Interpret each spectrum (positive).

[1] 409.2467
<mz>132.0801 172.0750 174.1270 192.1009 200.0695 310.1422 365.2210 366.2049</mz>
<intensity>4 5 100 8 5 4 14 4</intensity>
<label>"C9H10N+" "C11H10NO+" "C12H16N+" "C11H14NO2+" "C12H10NO2+" "C19H20NO3+ (loss of C6H13N)" "C23H29N2O2+ (loss of C2H4O)" "C23H28NO3+ (loss of C2H5N)"</label>
Annotation?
Ion formula C25H33N2O3+; adduct and structure open. Class: Tetrahydroisoquinolines. (p = 0.99). tR 8.7 min.

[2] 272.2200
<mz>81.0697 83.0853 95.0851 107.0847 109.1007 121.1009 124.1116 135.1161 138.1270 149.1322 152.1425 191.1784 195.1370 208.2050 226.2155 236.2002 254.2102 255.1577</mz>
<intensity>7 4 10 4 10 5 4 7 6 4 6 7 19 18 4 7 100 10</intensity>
<label>"C6H9+" "" "C7H11+" "" "C8H13+" "C9H13+" "" "C10H15+" "C9H16N+" "" "C10H18N+" "C14H23+ (loss of CH7NO3)" "C12H19O2+ (loss of C3H11NO)" "C14H26N+ (loss of CH2O2 + H2O)" "" "C15H26NO+ (loss of 2 H2O)" "C15H28NO2+ (loss of H2O)" ""</label>
What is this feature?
Likely formula C15H29NO3 ([M+H]+, ion C15H30NO3+). (p = 0.98). tR 8.8 min.
Ranked candidates for C15H29NO3 [M+H]+: 15-amino-15-oxopentadecanoic acid, NC(=O)CCCCCCCCCCCCCC(=O)O (in silico) (16%) | something else (84%)

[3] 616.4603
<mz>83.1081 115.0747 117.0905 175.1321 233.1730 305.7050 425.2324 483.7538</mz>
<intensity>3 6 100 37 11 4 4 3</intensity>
<label>"" "C6H11O2+" "C6H13O2+" "C9H19O3+" "C12H25O4+" "" "" ""</label>
What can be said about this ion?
[M+NH4]+ of C30H62O11: PPG (10), CC(O)COC(C)COC(C)COC(C)COC(C)COC(C)COC(C)COC(C)COC(C)COC(C)CO, or an isomer much like it. Class: Organooxygen compounds. (p = 0.93). tR 9.0 min.
Ranked candidates for C30H62O11 [M+NH4]+: PPG (10), CC(O)COC(C)COC(C)COC(C)COC(C)COC(C)COC(C)COC(C)COC(C)COC(C)CO (47%) | CC(O)COC(C)COC(C)COC(C)COC(C)COCC(C)OCC(C)OCC(C)OCC(C)OCC(C)O (10%) | something else (43%)

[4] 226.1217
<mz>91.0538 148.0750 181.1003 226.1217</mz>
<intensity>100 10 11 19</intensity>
<label>"C7H7+" "C9H10NO+ (loss of C6H6)" "C14H13+ (loss of CH3NO)" "C15H16NO+ precursor"</label>
Best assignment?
Ion formula C15H16NO+; adduct and structure open. (p = 1.00). tR 9.0 min.

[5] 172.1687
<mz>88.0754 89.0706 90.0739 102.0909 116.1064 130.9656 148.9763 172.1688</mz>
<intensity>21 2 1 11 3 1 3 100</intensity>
<label>"C4H10NO+ (loss of C6H12)" "" "" "C5H12NO+ (loss of C5H10)" "C6H14NO+ (loss of C4H8)" "" "" "C10H22NO+ precursor"</label>
Annotation?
Likely formula C10H21NO ([M+H]+, ion C10H22NO+). (p = 0.97). tR 9.0 min.
Ranked candidates for C10H21NO [M+H]+: Decanamide, CCCCCCCCCC(N)=O (12%) | N,N-Dimethyloctanamide, CCCCCCCC(=O)N(C)C (7%) | something else (81%)

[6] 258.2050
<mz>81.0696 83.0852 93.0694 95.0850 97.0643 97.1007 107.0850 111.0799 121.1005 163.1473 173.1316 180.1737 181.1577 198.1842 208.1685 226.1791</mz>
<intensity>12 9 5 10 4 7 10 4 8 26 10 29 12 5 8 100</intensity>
<label>"C6H9+" "C6H11+" "C7H9+" "C7H11+" "" "C7H13+" "C8H11+" "" "C9H13+" "C12H19+ (loss of C2H9NO3)" "C13H17+ (loss of CH11NO3)" "C12H22N+ (loss of C2H6O3)" "C12H21O+ (loss of C2H7NO2)" "C12H24NO+ (loss of C2H4O2)" "C13H22NO+ (loss of CH6O2)" "C13H24NO2+ (loss of CH4O)"</label>
Annotation?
Ion formula C14H28NO3+; adduct and structure open. Class: Fatty Acyls. (p = 1.00). tR 9.0 min.

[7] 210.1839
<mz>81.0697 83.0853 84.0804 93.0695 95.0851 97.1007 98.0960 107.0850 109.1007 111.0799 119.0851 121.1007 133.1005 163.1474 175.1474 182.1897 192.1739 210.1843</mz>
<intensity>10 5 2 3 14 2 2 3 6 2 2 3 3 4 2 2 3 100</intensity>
<label>"C6H9+" "C6H11+" "C5H10N+" "C7H9+" "C7H11+" "C7H13+" "C6H12N+" "C8H11+" "C8H13+" "C7H11O+ (loss of C6H13N)" "" "C9H13+ (loss of C4H11NO)" "C10H13+ (loss of C3H11NO)" "C12H19+ (loss of CH5NO)" "C13H19+ (loss of H2O + NH3)" "C12H24N+ (loss of CO)" "C13H22N+ (loss of H2O)" "C13H24NO+ precursor"</label>
Which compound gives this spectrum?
Ion formula C13H24NO+; adduct and structure open. (p = 1.00). tR 9.1 min.

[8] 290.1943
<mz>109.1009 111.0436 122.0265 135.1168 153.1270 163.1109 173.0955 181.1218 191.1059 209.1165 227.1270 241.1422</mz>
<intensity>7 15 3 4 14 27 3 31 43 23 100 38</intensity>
<label>"C8H13+" "C6H7O2+" "" "" "C10H17O+" "C11H15O+" "" "C11H17O2+" "C12H15O2+ (loss of C2H13NO3)" "C12H17O3+ (loss of C2H11NO2)" "C12H19O4+ (loss of C2H9NO)" "C13H21O4+ (loss of CH7NO)"</label>
Best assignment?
Likely formula C14H24O5 ([M+NH4]+, ion C14H28NO5+). (p = 1.00). tR 9.1 min.

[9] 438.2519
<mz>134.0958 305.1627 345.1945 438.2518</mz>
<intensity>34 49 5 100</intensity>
<label>"C9H12N+" "C20H21N2O+" "C23H25N2O+ (loss of C6H7N)" "C29H32N3O+ precursor"</label>
Best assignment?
Likely formula C29H31N3O ([M+H]+, ion C29H32N3O+). (p = 0.91). tR 9.4 min.

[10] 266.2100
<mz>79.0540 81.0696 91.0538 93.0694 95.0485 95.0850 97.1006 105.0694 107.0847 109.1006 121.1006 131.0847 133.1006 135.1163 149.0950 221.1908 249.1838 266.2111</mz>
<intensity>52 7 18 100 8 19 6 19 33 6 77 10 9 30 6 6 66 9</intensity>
<label>"C6H7+" "C6H9+" "C7H7+" "C7H9+" "C6H7O+" "C7H11+" "C7H13+" "C8H9+" "C8H11+" "C8H13+" "C9H13+" "C10H11+" "C10H13+" "C10H15+" "C10H13O+" "" "C16H25O2+ (loss of NH3)" "C16H28NO2+ precursor"</label>
Which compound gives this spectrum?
Ion formula C16H28NO2+; adduct and structure open. (p = 0.99). tR 9.4 min.

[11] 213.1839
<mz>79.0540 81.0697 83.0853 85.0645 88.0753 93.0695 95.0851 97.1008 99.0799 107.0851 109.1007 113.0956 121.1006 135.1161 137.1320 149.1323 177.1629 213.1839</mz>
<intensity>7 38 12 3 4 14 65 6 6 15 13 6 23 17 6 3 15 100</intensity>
<label>"C6H7+" "C6H9+" "C6H11+" "C5H9O+" "" "C7H9+" "C7H11+" "C7H13+" "C6H11O+" "C8H11+" "C8H13+" "C7H13O+" "" "C10H15+ (loss of C3H10O2)" "C10H17+ (loss of C3H8O2)" "C11H17+ (loss of C2H8O2)" "C13H21+ (loss of 2 H2O)" "C13H25O2+ precursor"</label>
Identity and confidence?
Likely formula C13H24O2 ([M+H]+, ion C13H25O2+). (p = 0.89). tR 9.5 min.

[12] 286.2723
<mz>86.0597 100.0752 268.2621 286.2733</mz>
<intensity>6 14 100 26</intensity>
<label>"C4H8NO+" "C5H10NO+" "C17H34NO+ (loss of H2O)" "C17H36NO2+ precursor"</label>
What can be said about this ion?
Likely formula C17H35NO2 ([M+H]+, ion C17H36NO2+). (p = 0.89). tR 9.6 min.

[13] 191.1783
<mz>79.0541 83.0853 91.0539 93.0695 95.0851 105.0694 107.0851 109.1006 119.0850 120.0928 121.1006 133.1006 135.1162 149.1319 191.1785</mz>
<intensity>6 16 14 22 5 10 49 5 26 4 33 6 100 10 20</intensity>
<label>"C6H7+" "C6H11+" "C7H7+" "C7H9+ (loss of C7H14)" "C7H11+ (loss of C7H12)" "C8H9+ (loss of C6H14)" "C8H11+ (loss of C6H12)" "C8H13+ (loss of C6H10)" "C9H11+ (loss of C5H12)" "" "C9H13+ (loss of C5H10)" "C10H13+ (loss of C4H10)" "C10H15+ (loss of C4H8)" "C11H17+ (loss of C3H6)" "C14H23+ precursor"</label>
Best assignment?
Ion formula C14H23+; adduct and structure open. Possibly formed in the source. (p = 1.00). tR 9.6 min.

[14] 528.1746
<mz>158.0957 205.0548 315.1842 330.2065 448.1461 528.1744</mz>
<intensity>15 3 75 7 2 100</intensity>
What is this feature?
No annotation. tR 9.6 min.

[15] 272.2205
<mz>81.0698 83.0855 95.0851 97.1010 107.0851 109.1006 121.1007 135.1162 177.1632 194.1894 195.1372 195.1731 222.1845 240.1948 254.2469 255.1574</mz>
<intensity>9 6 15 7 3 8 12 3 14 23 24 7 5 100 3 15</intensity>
<label>"C6H9+" "C6H11+" "C7H11+" "C7H13+" "" "C8H13+" "C9H13+" "" "C13H21+ (loss of C2H9NO3)" "C13H24N+ (loss of C2H6O3)" "C12H19O2+ (loss of C3H11NO)" "C13H23O+ (loss of C2H7NO2)" "C14H24NO+ (loss of CH6O2)" "C14H26NO2+ (loss of CH4O)" "" ""</label>
What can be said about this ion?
Ion formula C15H30NO3+; adduct and structure open. (p = 1.00). tR 9.6 min.

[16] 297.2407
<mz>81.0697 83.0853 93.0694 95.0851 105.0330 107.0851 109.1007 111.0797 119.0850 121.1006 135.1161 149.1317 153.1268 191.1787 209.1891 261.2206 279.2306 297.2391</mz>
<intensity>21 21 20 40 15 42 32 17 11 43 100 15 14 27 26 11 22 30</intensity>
<label>"C6H9+" "C6H11+" "C7H9+" "C7H11+" "C7H5O+" "C8H11+" "C8H13+" "C7H11O+" "C9H11+" "C9H13+" "C10H15+" "C11H17+" "C10H17O+" "C14H23+" "C14H25O+ (loss of C4H8O2)" "C18H29O+ (loss of 2 H2O)" "C18H31O2+ (loss of H2O)" "C18H33O3+ precursor"</label>
Best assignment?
Ion formula C18H33O3+; adduct and structure open. (p = 1.00). tR 9.6 min.

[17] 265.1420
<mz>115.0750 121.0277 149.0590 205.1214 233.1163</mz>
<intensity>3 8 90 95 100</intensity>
<label>"" "C7H5O2+" "C9H9O2+" "C13H17O2+ (loss of C2H4O2)" "C14H17O3+ (loss of CH4O)"</label>
What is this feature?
Ion formula C15H21O4+; adduct and structure open. Class: Organooxygen compounds. (p = 1.00). tR 9.6 min.

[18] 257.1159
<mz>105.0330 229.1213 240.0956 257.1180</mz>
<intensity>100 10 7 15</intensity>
<label>"C7H5O+" "C15H17O2+ (loss of CO)" "" "C16H17O3+ precursor"</label>
Which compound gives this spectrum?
Ion formula C16H17O3+; adduct and structure open. (p = 0.99). tR 9.7 min.

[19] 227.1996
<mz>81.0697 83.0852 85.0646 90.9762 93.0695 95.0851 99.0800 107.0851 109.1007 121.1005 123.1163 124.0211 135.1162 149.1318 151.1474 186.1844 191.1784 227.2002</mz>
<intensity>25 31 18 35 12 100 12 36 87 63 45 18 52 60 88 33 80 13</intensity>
<label>"C6H9+" "C6H11+" "C5H9O+" "" "C7H9+" "C7H11+" "C6H11O+" "C8H11+" "C8H13+" "C9H13+" "C9H15+" "" "" "C11H17+ (loss of C3H10O2)" "C11H19+ (loss of C3H8O2)" "" "C14H23+ (loss of 2 H2O)" "C14H27O2+ precursor"</label>
Annotation?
Likely formula C14H26O2 ([M+H]+, ion C14H27O2+). (p = 0.94). tR 9.7 min.

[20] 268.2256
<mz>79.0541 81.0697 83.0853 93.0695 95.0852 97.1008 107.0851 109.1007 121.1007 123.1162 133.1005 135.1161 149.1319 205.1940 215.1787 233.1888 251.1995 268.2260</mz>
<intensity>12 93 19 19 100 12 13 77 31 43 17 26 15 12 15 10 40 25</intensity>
<label>"C6H7+" "C6H9+" "C6H11+" "C7H9+" "C7H11+" "C7H13+" "C8H11+" "C8H13+" "C9H13+" "C9H15+" "C10H13+" "C10H15+" "C11H17+" "C15H25+ (loss of CH5NO2)" "C16H23+ (loss of 2 H2O + NH3)" "C16H25O+ (loss of H2O + NH3)" "C16H27O2+ (loss of NH3)" "C16H30NO2+ precursor"</label>
Which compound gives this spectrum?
Ion formula C16H30NO2+; adduct and structure open. (p = 0.97). tR 9.7 min.

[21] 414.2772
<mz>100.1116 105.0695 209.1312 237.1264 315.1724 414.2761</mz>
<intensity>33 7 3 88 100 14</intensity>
<label>"C6H14N+" "C8H9+" "" "C17H17O+" "C23H23O+ (loss of C6H13N)" "C29H36NO+ precursor"</label>
What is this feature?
Likely formula C29H35NO ([M+H]+, ion C29H36NO+). Class: Benzene and substituted derivatives. (p = 0.98). tR 9.7 min.

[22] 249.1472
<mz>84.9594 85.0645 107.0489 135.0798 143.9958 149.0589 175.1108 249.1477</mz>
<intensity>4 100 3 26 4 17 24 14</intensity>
<label>"" "C5H9O+" "" "C9H11O+" "" "C9H9O2+" "C12H15O+ (loss of C3H6O2)" "C15H21O3+ precursor"</label>
Best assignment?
Ion formula C15H21O3+; adduct and structure open. (p = 1.00). tR 9.7 min.

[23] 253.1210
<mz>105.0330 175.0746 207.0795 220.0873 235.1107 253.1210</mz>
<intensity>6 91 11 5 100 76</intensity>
<label>"C7H5O+" "C11H11O2+ (loss of C6H6)" "C15H11O+ (loss of C2H6O)" "" "C17H15O+ (loss of H2O)" "C17H17O2+ precursor"</label>
Annotation?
Likely formula C17H16O2 ([M+H]+, ion C17H17O2+). (p = 0.99). tR 9.8 min.

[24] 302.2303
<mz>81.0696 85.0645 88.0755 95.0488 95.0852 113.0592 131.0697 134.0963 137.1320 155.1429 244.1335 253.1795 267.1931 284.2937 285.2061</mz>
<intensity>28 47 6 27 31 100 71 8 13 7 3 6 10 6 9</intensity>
<label>"C6H9+" "C5H9O+" "" "C6H7O+" "C7H11+" "C6H9O2+" "C6H11O3+" "" "C10H17+" "C10H19O+" "" "C15H25O3+ (loss of CH7NO)" "" "" ""</label>
Annotation?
Likely formula C16H28O4 ([M+NH4]+, ion C16H32NO4+). (p = 0.97). tR 9.9 min.

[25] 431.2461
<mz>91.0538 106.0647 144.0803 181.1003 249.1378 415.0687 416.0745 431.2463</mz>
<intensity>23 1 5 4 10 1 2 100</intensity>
<label>"C7H7+" "" "C10H10N+" "C14H13+" "C17H17N2+" "" "" "C31H31N2+ precursor"</label>
Best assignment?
Ion formula C31H31N2+; adduct and structure open. (p = 0.97). tR 9.9 min.

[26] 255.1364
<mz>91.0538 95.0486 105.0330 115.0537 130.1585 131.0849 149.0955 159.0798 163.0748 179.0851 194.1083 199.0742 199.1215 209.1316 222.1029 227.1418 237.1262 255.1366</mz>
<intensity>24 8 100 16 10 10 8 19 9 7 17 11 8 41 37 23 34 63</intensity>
<label>"C7H7+" "C6H7O+" "C7H5O+" "C9H7+" "" "C10H11+" "C10H13O+" "C11H11O+ (loss of C6H8O)" "C10H11O2+ (loss of C7H8)" "C14H11+ (loss of C3H8O2)" "C15H14+•" "C13H11O2+ (loss of C4H8)" "" "C16H17+ (loss of CH2O2)" "C16H14O+•" "C16H19O+ (loss of CO)" "C17H17O+ (loss of H2O)" "C17H19O2+ precursor"</label>
What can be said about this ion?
Ion formula C17H19O2+; adduct and structure open. (p = 1.00). tR 9.9 min.

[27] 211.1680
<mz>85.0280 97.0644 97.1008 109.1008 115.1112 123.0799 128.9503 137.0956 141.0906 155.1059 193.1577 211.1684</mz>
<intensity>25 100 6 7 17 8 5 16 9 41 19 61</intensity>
<label>"C4H5O2+" "C6H9O+" "C7H13+" "C8H13+" "C7H15O+ (loss of C6H8O)" "C8H11O+ (loss of C5H12O)" "" "C9H13O+ (loss of C4H10O)" "C8H13O2+ (loss of C5H10)" "C9H15O2+ (loss of C4H8)" "C13H21O+ (loss of H2O)" "C13H23O2+ precursor"</label>
What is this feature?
Ion formula C13H23O2+; adduct and structure open. (p = 1.00). tR 9.9 min.

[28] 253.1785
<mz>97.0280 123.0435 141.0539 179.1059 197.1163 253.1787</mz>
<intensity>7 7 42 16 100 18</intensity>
<label>"C5H5O2+" "C7H7O2+" "C7H9O3+" "C11H15O2+ (loss of C4H10O)" "C11H17O3+ (loss of C4H8)" "C15H25O3+ precursor"</label>
Annotation?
Likely formula C15H24O3 ([M+H]+, ion C15H25O3+). (p = 0.94). tR 9.9 min.
Ranked candidates for C15H24O3 [M+H]+: 5,7-ditert-butyl-8-oxabicyclo[3.2.1]octane-3,6-dione, CC(C)(C)C1C(=O)C2(C(C)(C)C)CC(=O)CC1O2 (9%) | CC(C)(C)CC(=O)C=CC=CC(=O)OC(C)(C)C (in silico) (4%) | something else (87%)

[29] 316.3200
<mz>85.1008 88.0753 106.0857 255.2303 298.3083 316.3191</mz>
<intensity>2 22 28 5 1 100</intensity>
<label>"C6H13+" "" "" "" "C19H40NO+ (loss of H2O)" "C19H42NO2+ precursor"</label>
Best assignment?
Ion formula C19H42NO2+; adduct and structure open. (p = 1.00). tR 9.9 min.

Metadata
Source given for the study: environmental samples
Mass spectrometer: Q Exactive
This injection: material: soil dissolved organic matter; method: C18 reverse phase, positive mode, Q Exactive; extract: solid phase extraction (PPL), methanol; setting: Amazon rain-forest soil
Project: Soil DOM
Tags: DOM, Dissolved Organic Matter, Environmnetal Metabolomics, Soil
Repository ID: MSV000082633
